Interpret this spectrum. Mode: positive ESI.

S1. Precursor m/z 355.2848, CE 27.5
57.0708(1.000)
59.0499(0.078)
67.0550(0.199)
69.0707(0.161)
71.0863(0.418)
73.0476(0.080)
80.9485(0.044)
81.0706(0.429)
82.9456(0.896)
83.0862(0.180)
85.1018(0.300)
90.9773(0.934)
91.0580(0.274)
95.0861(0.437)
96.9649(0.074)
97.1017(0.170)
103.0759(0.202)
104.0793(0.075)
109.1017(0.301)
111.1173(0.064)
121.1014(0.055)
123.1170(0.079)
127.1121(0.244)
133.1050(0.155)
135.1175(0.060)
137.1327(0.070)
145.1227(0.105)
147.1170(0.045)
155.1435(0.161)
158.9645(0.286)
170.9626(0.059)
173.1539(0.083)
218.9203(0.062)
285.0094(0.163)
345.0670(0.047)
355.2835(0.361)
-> Ion formula C21H39O4+; adduct and structure open. Possibly formed in the source. It comes off at 1638 s.
Peak formulas, by exact mass: 57.0708 C4H9+; 59.0499 C3H7O+; 67.0550 C5H7+; 69.0707 C5H9+; 71.0863 C5H11+; 81.0706 C6H9+; 83.0862 C6H11+; 85.1018 C6H13+; 95.0861 C7H11+; 97.1017 C7H13+; 103.0759 C5H11O2+; 109.1017 C8H13+; 111.1173 C8H15+; 121.1014 C9H13+; 123.1170 C9H15+; 127.1121 C8H15O+; 135.1175 C10H15+; 137.1327 C10H17+; 145.1227 C8H17O2+; 147.1170 C11H15+; 155.1435 C10H19O+; 173.1539 C10H21O2+; 355.2835 precursor

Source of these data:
Source: Homo sapiens
Acquired on: Thermo Q Exactive Orbitrap
Material: adipose tissue
Extract: acetonitrile phase (polar lipids)
Clinical group: healthy
Sample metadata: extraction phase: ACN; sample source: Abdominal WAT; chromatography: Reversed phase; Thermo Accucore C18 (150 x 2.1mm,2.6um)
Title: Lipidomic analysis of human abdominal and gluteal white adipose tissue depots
